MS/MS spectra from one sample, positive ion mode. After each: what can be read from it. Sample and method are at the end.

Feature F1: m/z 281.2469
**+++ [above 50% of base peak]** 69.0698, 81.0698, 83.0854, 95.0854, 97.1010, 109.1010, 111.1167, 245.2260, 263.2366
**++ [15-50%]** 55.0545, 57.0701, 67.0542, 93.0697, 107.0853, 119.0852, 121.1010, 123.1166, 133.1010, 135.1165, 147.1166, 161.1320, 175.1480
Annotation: Ion formula C18H33O2+; adduct and structure open. Likely class: Fatty Acyls. tR 187 s.
Peak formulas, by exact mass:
55.0545 C4H7+
57.0701 C4H9+
67.0542 C5H7+
69.0698 C5H9+
81.0698 C6H9+
83.0854 C6H11+
93.0697 C7H9+
95.0854 C7H11+
97.1010 C7H13+
107.0853 C8H11+
109.1010 C8H13+
111.1167 C8H15+
119.0852 C9H11+
121.1010 C9H13+
123.1166 C9H15+
133.1010 C10H13+
135.1165 C10H15+
147.1166 C11H15+
245.2260 C18H29+ (loss of 2 H2O)
263.2366 C18H31O+ (loss of H2O)

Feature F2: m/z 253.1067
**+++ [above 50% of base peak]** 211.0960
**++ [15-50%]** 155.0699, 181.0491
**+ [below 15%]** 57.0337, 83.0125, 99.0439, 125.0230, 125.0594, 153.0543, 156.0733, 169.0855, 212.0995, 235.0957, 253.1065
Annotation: Ion formula C13H17O5+; adduct and structure open. Likely class: Pyrans. tR 187 s.
Peak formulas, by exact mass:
57.0337 C3H5O+
99.0439 C5H7O2+
125.0230 C6H5O3+
125.0594 C7H9O2+
153.0543 C8H9O3+
155.0699 C8H11O3+ (loss of C5H6O2)
181.0491 C9H9O4+ (loss of C4H8O)
211.0960 C11H15O4+ (loss of C2H2O)
253.1065 precursor

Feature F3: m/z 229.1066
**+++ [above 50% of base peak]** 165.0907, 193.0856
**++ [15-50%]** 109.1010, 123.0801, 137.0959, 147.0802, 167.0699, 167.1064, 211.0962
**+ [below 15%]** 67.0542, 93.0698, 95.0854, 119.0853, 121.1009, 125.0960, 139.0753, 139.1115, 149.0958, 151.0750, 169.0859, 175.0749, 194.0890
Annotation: Ion C11H17O5+, likely [M+H]+ of C11H16O5; structure open. tR 189 s.
Peak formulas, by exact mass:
67.0542 C5H7+
93.0698 C7H9+
95.0854 C7H11+
109.1010 C8H13+
119.0853 C9H11+
121.1009 C9H13+
123.0801 C8H11O+
125.0960 C8H13O+
137.0959 C9H13O+ (loss of C2H4O4)
139.0753 C8H11O2+ (loss of C3H6O3)
139.1115 C9H15O+ (loss of C2H2O4)
147.0802 C10H11O+ (loss of CH6O4)
149.0958 C10H13O+ (loss of CH4O4)
151.0750 C9H11O2+ (loss of C2H6O3)
165.0907 C10H13O2+ (loss of CH2O2 + H2O)
167.0699 C9H11O3+ (loss of C2H6O2)
167.1064 C10H15O2+ (loss of CH2O3)
169.0859 C9H13O3+ (loss of C2H4O2)
175.0749 C11H11O2+ (loss of 3 H2O)
193.0856 C11H13O3+ (loss of 2 H2O)
211.0962 C11H15O4+ (loss of H2O)

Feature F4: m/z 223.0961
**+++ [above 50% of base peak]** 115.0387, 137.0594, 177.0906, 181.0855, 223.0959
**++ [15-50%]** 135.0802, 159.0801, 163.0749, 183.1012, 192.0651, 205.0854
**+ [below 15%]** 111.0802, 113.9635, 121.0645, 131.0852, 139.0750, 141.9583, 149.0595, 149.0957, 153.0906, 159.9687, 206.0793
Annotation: Ion C12H15O4+, likely [M+H]+ of C12H14O4; structure open. tR 191 s.
Peak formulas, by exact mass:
111.0802 C7H11O+
115.0387 C5H7O3+
121.0645 C8H9O+
131.0852 C10H11+ (loss of C2H4O4)
135.0802 C9H11O+ (loss of C3H4O3)
137.0594 C8H9O2+ (loss of C4H6O2)
139.0750 C8H11O2+ (loss of C4H4O2)
149.0595 C9H9O2+ (loss of C3H6O2)
149.0957 C10H13O+ (loss of C2H2O3)
153.0906 C9H13O2+ (loss of C3H2O2)
159.0801 C11H11O+ (loss of CH2O2 + H2O)
163.0749 C10H11O2+ (loss of C2H4O2)
177.0906 C11H13O2+ (loss of CH2O2)
181.0855 C10H13O3+ (loss of C2H2O)
205.0854 C12H13O3+ (loss of H2O)
223.0959 precursor

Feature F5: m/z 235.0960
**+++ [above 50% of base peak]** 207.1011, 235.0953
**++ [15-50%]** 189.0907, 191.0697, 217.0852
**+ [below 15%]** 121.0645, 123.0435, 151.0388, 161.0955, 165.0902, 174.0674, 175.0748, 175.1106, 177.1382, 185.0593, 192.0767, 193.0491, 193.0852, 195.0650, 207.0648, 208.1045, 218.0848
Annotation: Ion formula C13H15O4+; adduct and structure open. tR 193 s.
Peak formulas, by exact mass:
121.0645 C8H9O+
161.0955 C11H13O+ (loss of C2H2O3)
175.0748 C11H11O2+ (loss of C2H4O2)
185.0593 C12H9O2+ (loss of CH6O2)
189.0907 C12H13O2+ (loss of CH2O2)
191.0697 C11H11O3+ (loss of C2H4O)
193.0852 C11H13O3+ (loss of C2H2O)
195.0650 C10H11O4+ (loss of C3H4)
207.1011 C12H15O3+ (loss of CO)
217.0852 C13H13O3+ (loss of H2O)
235.0953 precursor

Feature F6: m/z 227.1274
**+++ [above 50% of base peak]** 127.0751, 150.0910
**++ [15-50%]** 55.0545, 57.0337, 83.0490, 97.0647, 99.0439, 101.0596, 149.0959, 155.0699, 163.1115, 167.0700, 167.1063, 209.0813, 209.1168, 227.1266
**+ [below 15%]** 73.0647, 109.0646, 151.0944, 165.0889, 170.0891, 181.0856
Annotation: Ion C12H19O4+, likely [M+H]+ of C12H18O4; structure open. tR 193 s.
Peak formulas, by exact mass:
55.0545 C4H7+
57.0337 C3H5O+
73.0647 C4H9O+
83.0490 C5H7O+
97.0647 C6H9O+
99.0439 C5H7O2+
101.0596 C5H9O2+
109.0646 C7H9O+
127.0751 C7H11O2+
149.0959 C10H13O+ (loss of C2H6O3)
155.0699 C8H11O3+ (loss of C4H8O)
163.1115 C11H15O+ (loss of CH2O2 + H2O)
167.0700 C9H11O3+ (loss of C3H8O)
167.1063 C10H15O2+ (loss of C2H4O2)
181.0856 C10H13O3+ (loss of C2H6O)
209.1168 C12H17O3+ (loss of H2O)
227.1266 precursor

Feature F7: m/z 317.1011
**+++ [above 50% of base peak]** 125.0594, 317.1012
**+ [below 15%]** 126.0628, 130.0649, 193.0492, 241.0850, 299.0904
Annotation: Ion formula C17H17O6+; adduct and structure open. tR 194 s.
Peak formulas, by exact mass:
125.0594 C7H9O2+
193.0492 C10H9O4+
241.0850 C15H13O3+ (loss of C2H4O3)
299.0904 C17H15O5+ (loss of H2O)
317.1012 precursor

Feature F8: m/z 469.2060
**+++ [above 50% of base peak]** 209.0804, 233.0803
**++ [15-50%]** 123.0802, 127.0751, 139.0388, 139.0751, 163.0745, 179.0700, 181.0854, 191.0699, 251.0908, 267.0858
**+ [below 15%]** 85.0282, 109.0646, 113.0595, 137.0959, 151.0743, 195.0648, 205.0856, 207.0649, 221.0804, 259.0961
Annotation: Ion formula C23H33O10+; adduct and structure open. tR 195 s.
Peak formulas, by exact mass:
85.0282 C4H5O2+
109.0646 C7H9O+
113.0595 C6H9O2+
123.0802 C8H11O+
127.0751 C7H11O2+
137.0959 C9H13O+
139.0388 C7H7O3+
139.0751 C8H11O2+
151.0743 C9H11O2+
163.0745 C10H11O2+
179.0700 C10H11O3+
181.0854 C10H13O3+
191.0699 C11H11O3+
195.0648 C10H11O4+
205.0856 C12H13O3+
207.0649 C11H11O4+
209.0804 C11H13O4+
221.0804 C12H13O4+
233.0803 C13H13O4+
251.0908 C13H15O5+
259.0961 C15H15O4+
267.0858 C13H15O6+

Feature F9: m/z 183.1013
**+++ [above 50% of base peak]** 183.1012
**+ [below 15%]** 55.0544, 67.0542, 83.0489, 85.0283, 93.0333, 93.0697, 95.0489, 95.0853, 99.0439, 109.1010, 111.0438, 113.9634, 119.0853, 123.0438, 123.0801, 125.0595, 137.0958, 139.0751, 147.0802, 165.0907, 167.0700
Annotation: Ion formula C10H15O3+; adduct and structure open. tR 195 s.
Peak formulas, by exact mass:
55.0544 C4H7+
67.0542 C5H7+
83.0489 C5H7O+
85.0283 C4H5O2+ (loss of C6H10O)
93.0333 C6H5O+ (loss of C4H10O2)
93.0697 C7H9+ (loss of C3H6O3)
95.0489 C6H7O+ (loss of C4H8O2)
95.0853 C7H11+ (loss of C3H4O3)
99.0439 C5H7O2+ (loss of C5H8O)
109.1010 C8H13+ (loss of C2H2O3)
111.0438 C6H7O2+ (loss of C4H8O)
119.0853 C9H11+ (loss of CH2O2 + H2O)
123.0438 C7H7O2+ (loss of C3H8O)
123.0801 C8H11O+ (loss of C2H4O2)
125.0595 C7H9O2+ (loss of C3H6O)
137.0958 C9H13O+ (loss of CH2O2)
139.0751 C8H11O2+ (loss of C2H4O)
147.0802 C10H11O+ (loss of 2 H2O)
165.0907 C10H13O2+ (loss of H2O)
167.0700 C9H11O3+ (loss of CH4)
183.1012 precursor

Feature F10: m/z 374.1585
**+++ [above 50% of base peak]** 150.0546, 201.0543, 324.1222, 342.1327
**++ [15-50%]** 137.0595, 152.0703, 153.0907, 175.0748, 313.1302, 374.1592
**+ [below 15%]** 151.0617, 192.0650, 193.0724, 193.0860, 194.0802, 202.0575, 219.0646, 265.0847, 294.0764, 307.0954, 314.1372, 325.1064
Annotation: Ion formula C20H24NO6+; adduct and structure open. tR 196 s.
Peak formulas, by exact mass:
137.0595 C8H9O2+
150.0546 C8H8NO2+
151.0617 C8H9NO2+•
152.0703 C8H10NO2+
153.0907 C9H13O2+
175.0748 C11H11O2+
192.0650 C10H10NO3+
193.0724 C10H11NO3+•
193.0860 C11H13O3+
194.0802 C10H12NO3+
201.0543 C12H9O3+
219.0646 C12H11O4+
265.0847 C17H13O3+
294.0764 C17H12NO4+ (loss of C3H12O2)
307.0954 C19H15O4+ (loss of CH9NO2)
313.1302 C18H19NO4+•
314.1372 C18H20NO4+ (loss of C2H4O2)
324.1222 C19H18NO4+ (loss of CH6O2)
325.1064 C19H17O5+ (loss of CH7NO)
342.1327 C19H20NO5+ (loss of CH4O)
374.1592 precursor

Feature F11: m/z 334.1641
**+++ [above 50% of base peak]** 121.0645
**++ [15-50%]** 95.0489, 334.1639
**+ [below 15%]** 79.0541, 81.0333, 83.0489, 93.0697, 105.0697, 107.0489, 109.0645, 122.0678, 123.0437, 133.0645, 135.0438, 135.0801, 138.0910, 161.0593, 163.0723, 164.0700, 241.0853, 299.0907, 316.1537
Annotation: Ion formula C18H24NO5+; adduct and structure open. tR 197 s.
Peak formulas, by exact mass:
79.0541 C6H7+
81.0333 C5H5O+
83.0489 C5H7O+
93.0697 C7H9+
95.0489 C6H7O+
105.0697 C8H9+
107.0489 C7H7O+
109.0645 C7H9O+
121.0645 C8H9O+
123.0437 C7H7O2+
133.0645 C9H9O+
135.0438 C8H7O2+
135.0801 C9H11O+
138.0910 C8H12NO+
161.0593 C10H9O2+
164.0700 C9H10NO2+
241.0853 C15H13O3+ (loss of C3H11NO2)
316.1537 C18H22NO4+ (loss of H2O)
334.1639 precursor

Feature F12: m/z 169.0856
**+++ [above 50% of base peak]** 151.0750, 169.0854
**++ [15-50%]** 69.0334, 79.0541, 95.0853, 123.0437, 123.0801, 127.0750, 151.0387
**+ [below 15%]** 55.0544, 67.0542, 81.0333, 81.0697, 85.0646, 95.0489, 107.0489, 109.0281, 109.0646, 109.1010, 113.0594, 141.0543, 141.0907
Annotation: Ion formula C9H13O3+; adduct and structure open. tR 197 s.
Peak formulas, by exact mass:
55.0544 C4H7+
67.0542 C5H7+
69.0334 C4H5O+
79.0541 C6H7+ (loss of C3H6O3)
81.0333 C5H5O+ (loss of C4H8O2)
81.0697 C6H9+ (loss of C3H4O3)
85.0646 C5H9O+ (loss of C4H4O2)
95.0489 C6H7O+ (loss of C3H6O2)
95.0853 C7H11+ (loss of C2H2O3)
107.0489 C7H7O+ (loss of C2H6O2)
109.0281 C6H5O2+ (loss of C3H8O)
109.0646 C7H9O+ (loss of C2H4O2)
113.0594 C6H9O2+ (loss of C3H4O)
123.0437 C7H7O2+ (loss of C2H6O)
123.0801 C8H11O+ (loss of CH2O2)
127.0750 C7H11O2+ (loss of C2H2O)
141.0543 C7H9O3+ (loss of C2H4)
141.0907 C8H13O2+ (loss of CO)
151.0750 C9H11O2+ (loss of H2O)
169.0854 precursor

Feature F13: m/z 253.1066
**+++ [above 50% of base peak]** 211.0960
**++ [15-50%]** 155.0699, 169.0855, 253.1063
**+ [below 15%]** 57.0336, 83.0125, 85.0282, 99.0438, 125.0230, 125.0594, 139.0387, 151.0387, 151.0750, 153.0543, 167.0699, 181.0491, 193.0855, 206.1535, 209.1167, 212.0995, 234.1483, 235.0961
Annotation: Ion C13H17O5+, likely [M+H]+ of C13H16O5; structure open. Likely class: Pyrans. tR 198 s.
Ranked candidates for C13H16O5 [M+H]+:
CC(=O)C(C)C(=O)C(C)c1cc(O)c(C)c(=O)o1 (in silico), p=15%
not listed, p=85%
Peak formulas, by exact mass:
57.0336 C3H5O+
83.0125 C4H3O2+
85.0282 C4H5O2+
99.0438 C5H7O2+
125.0230 C6H5O3+
125.0594 C7H9O2+
153.0543 C8H9O3+
155.0699 C8H11O3+ (loss of C5H6O2)
167.0699 C9H11O3+ (loss of C4H6O2)
169.0855 C9H13O3+ (loss of C4H4O2)
181.0491 C9H9O4+ (loss of C4H8O)
209.1167 C12H17O3+ (loss of CO2)
211.0960 C11H15O4+ (loss of C2H2O)
253.1063 precursor

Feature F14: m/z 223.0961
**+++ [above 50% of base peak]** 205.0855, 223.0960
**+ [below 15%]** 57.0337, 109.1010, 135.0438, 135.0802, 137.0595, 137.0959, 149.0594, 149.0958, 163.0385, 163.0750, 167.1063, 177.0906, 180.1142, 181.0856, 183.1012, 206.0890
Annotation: Ion formula C12H15O4+; adduct and structure open. tR 201 s.
Peak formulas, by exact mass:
109.1010 C8H13+
135.0802 C9H11O+ (loss of C3H4O3)
137.0959 C9H13O+ (loss of C3H2O3)
149.0594 C9H9O2+ (loss of C3H6O2)
149.0958 C10H13O+ (loss of C2H2O3)
163.0750 C10H11O2+ (loss of C2H4O2)
177.0906 C11H13O2+ (loss of CH2O2)
181.0856 C10H13O3+ (loss of C2H2O)
205.0855 C12H13O3+ (loss of H2O)
223.0960 precursor

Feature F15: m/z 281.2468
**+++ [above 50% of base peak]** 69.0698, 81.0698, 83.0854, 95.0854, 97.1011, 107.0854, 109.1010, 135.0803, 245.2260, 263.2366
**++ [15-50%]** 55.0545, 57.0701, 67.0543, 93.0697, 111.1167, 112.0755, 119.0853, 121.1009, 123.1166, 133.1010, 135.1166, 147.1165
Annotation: Ion formula C18H33O2+; adduct and structure open. Likely class: Fatty Acyls. tR 201 s.
Peak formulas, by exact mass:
55.0545 C4H7+
57.0701 C4H9+
67.0543 C5H7+
69.0698 C5H9+
81.0698 C6H9+
83.0854 C6H11+
93.0697 C7H9+
95.0854 C7H11+
97.1011 C7H13+
107.0854 C8H11+
109.1010 C8H13+
111.1167 C8H15+
119.0853 C9H11+
121.1009 C9H13+
123.1166 C9H15+
133.1010 C10H13+
135.0803 C9H11O+
135.1166 C10H15+
147.1165 C11H15+
245.2260 C18H29+ (loss of 2 H2O)
263.2366 C18H31O+ (loss of H2O)

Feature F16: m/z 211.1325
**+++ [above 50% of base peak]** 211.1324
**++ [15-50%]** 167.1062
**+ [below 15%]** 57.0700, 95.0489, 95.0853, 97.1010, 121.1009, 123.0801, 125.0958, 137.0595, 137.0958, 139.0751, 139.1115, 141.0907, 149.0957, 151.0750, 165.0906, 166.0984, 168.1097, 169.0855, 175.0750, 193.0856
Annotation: Ion C12H19O3+, likely [M+H]+ of C12H18O3; structure open. tR 201 s.
Peak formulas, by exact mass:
57.0700 C4H9+
95.0853 C7H11+
123.0801 C8H11O+ (loss of C4H8O2)
137.0595 C8H9O2+ (loss of C4H10O)
139.1115 C9H15O+ (loss of C3H4O2)
141.0907 C8H13O2+ (loss of C4H6O)
149.0957 C10H13O+ (loss of C2H6O2)
151.0750 C9H11O2+ (loss of C3H8O)
165.0906 C10H13O2+ (loss of C2H6O)
166.0984 C10H14O2+•
167.1062 C10H15O2+ (loss of C2H4O)
169.0855 C9H13O3+ (loss of C3H6)
211.1324 precursor

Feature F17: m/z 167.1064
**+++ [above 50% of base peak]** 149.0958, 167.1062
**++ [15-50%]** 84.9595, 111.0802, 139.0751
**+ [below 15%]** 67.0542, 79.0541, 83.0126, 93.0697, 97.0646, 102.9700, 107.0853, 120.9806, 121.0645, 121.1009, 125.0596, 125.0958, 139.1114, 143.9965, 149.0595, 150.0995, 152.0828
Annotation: Ion formula C10H15O2+; adduct and structure open. May be an in-source fragment. tR 202 s.
Peak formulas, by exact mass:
67.0542 C5H7+
79.0541 C6H7+ (loss of C4H8O2)
83.0126 C4H3O2+ (loss of C6H12)
93.0697 C7H9+ (loss of C3H6O2)
97.0646 C6H9O+ (loss of C4H6O)
107.0853 C8H11+ (loss of C2H4O2)
111.0802 C7H11O+ (loss of C3H4O)
121.0645 C8H9O+ (loss of C2H6O)
121.1009 C9H13+ (loss of CH2O2)
125.0596 C7H9O2+ (loss of C3H6)
125.0958 C8H13O+ (loss of C2H2O)
139.0751 C8H11O2+ (loss of C2H4)
139.1114 C9H15O+ (loss of CO)
149.0958 C10H13O+ (loss of H2O)
152.0828 C9H12O2+•
167.1062 precursor

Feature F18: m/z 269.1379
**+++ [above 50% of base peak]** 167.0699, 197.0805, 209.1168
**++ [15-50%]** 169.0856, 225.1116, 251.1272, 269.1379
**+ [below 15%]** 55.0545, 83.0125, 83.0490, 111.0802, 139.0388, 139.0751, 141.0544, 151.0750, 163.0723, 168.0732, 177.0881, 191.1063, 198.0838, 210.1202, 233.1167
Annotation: Ion formula C14H21O5+; adduct and structure open. tR 204 s.
Peak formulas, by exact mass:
83.0125 C4H3O2+
83.0490 C5H7O+
111.0802 C7H11O+
139.0388 C7H7O3+
139.0751 C8H11O2+
141.0544 C7H9O3+
151.0750 C9H11O2+
167.0699 C9H11O3+
169.0856 C9H13O3+
191.1063 C12H15O2+ (loss of C2H6O3)
197.0805 C10H13O4+ (loss of C4H8O)
209.1168 C12H17O3+ (loss of C2H4O2)
225.1116 C12H17O4+ (loss of C2H4O)
233.1167 C14H17O3+ (loss of 2 H2O)
251.1272 C14H19O4+ (loss of H2O)
269.1379 precursor

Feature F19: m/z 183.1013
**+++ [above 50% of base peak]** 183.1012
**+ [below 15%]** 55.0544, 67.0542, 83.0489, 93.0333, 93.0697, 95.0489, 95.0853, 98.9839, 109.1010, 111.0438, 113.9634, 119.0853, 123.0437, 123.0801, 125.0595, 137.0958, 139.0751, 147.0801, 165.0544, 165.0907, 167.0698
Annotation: Ion formula C10H15O3+; adduct and structure open. tR 205 s.
Peak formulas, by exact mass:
55.0544 C4H7+
67.0542 C5H7+
83.0489 C5H7O+
93.0333 C6H5O+ (loss of C4H10O2)
93.0697 C7H9+ (loss of C3H6O3)
95.0489 C6H7O+ (loss of C4H8O2)
95.0853 C7H11+ (loss of C3H4O3)
109.1010 C8H13+ (loss of C2H2O3)
111.0438 C6H7O2+ (loss of C4H8O)
119.0853 C9H11+ (loss of CH2O2 + H2O)
123.0437 C7H7O2+ (loss of C3H8O)
123.0801 C8H11O+ (loss of C2H4O2)
125.0595 C7H9O2+ (loss of C3H6O)
137.0958 C9H13O+ (loss of CH2O2)
139.0751 C8H11O2+ (loss of C2H4O)
147.0801 C10H11O+ (loss of 2 H2O)
165.0907 C10H13O2+ (loss of H2O)
167.0698 C9H11O3+ (loss of CH4)
183.1012 precursor

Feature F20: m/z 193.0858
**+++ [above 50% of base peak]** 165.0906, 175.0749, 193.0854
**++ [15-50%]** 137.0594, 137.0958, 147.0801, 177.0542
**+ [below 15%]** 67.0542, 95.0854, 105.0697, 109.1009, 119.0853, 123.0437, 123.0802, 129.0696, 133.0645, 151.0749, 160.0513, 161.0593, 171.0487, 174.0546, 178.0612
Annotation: Ion formula C11H13O3+; adduct and structure open. tR 208 s.
Peak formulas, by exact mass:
67.0542 C5H7+
95.0854 C7H11+ (loss of C4H2O3)
105.0697 C8H9+ (loss of C3H4O3)
109.1009 C8H13+ (loss of C3O3)
119.0853 C9H11+ (loss of C2H2O3)
123.0437 C7H7O2+ (loss of C4H6O)
123.0802 C8H11O+ (loss of C3H2O2)
129.0696 C10H9+ (loss of CH2O2 + H2O)
133.0645 C9H9O+ (loss of C2H4O2)
137.0594 C8H9O2+ (loss of C3H4O)
137.0958 C9H13O+ (loss of C2O2)
147.0801 C10H11O+ (loss of CH2O2)
151.0749 C9H11O2+ (loss of C2H2O)
161.0593 C10H9O2+ (loss of CH4O)
165.0906 C10H13O2+ (loss of CO)
175.0749 C11H11O2+ (loss of H2O)
177.0542 C10H9O3+ (loss of CH4)
178.0612 C10H10O3+•
193.0854 precursor

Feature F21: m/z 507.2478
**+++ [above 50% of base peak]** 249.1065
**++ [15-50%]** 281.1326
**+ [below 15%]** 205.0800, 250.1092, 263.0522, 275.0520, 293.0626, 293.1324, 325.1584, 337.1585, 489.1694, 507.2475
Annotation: No confident match or formula. tR 209 s.

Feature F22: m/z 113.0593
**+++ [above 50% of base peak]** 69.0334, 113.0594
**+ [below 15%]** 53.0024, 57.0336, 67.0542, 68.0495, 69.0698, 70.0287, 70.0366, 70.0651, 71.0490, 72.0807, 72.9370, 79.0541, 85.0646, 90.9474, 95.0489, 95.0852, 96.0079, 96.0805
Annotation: Ion formula C6H9O2+; adduct and structure open. tR 212 s.
Ranked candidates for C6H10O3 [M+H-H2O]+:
(Hydroxyethyl)methacrylate, C=C(C)C(=O)OCCO, p=14%
not listed, p=86%
Peak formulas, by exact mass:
67.0542 C5H7+ (loss of CH2O2)
69.0334 C4H5O+ (loss of C2H4O)
69.0698 C5H9+ (loss of CO2)
71.0490 C4H7O+ (loss of C2H2O)
85.0646 C5H9O+ (loss of CO)
95.0489 C6H7O+ (loss of H2O)
113.0594 precursor

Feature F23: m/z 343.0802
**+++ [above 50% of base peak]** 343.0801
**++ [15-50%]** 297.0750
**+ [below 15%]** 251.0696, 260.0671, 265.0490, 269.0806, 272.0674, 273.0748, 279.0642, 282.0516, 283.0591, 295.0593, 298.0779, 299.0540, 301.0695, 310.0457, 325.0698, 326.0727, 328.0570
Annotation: Ion C18H15O7+, likely [M+H]+ of C18H14O7; structure open. tR 212 s.
Ranked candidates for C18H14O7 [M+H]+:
O=C1CC(O)Cc2c1c(O)c1c(O)c3c(cc1c2O)OC1OC=CC31, p=13%
not listed, p=87%
Peak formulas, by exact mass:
273.0748 C15H13O5+ (loss of C3H2O2)
279.0642 C17H11O4+ (loss of CH2O2 + H2O)
283.0591 C16H11O5+ (loss of C2H4O2)
295.0593 C17H11O5+ (loss of CH4O2)
297.0750 C17H13O5+ (loss of CH2O2)
301.0695 C16H13O6+ (loss of C2H2O)
325.0698 C18H13O6+ (loss of H2O)
328.0570 C17H12O7+•
343.0801 precursor

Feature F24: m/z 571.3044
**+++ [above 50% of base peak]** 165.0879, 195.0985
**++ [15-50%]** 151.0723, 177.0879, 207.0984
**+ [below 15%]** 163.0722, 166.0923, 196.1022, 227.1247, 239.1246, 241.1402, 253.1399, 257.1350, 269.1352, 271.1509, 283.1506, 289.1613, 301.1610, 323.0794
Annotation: No confident match or formula. tR 215 s.

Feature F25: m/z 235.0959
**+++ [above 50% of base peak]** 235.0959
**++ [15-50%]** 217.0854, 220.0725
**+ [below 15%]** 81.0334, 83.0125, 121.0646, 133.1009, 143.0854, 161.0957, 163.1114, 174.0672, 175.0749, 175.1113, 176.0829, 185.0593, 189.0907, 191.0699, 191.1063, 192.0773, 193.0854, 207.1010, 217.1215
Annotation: Ion formula C13H15O4+; adduct and structure open. tR 216 s.
Peak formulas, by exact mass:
81.0334 C5H5O+
83.0125 C4H3O2+
121.0646 C8H9O+
133.1009 C10H13+
143.0854 C11H11+ (loss of C2H4O4)
161.0957 C11H13O+ (loss of C2H2O3)
163.1114 C11H15O+ (loss of C2O3)
174.0672 C11H10O2+•
175.0749 C11H11O2+ (loss of C2H4O2)
176.0829 C11H12O2+•
185.0593 C12H9O2+ (loss of CH6O2)
189.0907 C12H13O2+ (loss of CH2O2)
191.0699 C11H11O3+ (loss of C2H4O)
191.1063 C12H15O2+ (loss of CO2)
192.0773 C11H12O3+•
193.0854 C11H13O3+ (loss of C2H2O)
207.1010 C12H15O3+ (loss of CO)
217.0854 C13H13O3+ (loss of H2O)
220.0725 C12H12O4+•
235.0959 precursor

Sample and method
Study organism: Alternaria
Instrument: Q Exactive
Preparation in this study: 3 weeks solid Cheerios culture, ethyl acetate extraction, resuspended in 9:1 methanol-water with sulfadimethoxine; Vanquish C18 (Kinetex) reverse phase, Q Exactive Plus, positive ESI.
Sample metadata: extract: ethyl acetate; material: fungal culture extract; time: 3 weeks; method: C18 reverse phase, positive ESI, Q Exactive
Data set: Chemical and Genetic Fungal Diversity
Accession: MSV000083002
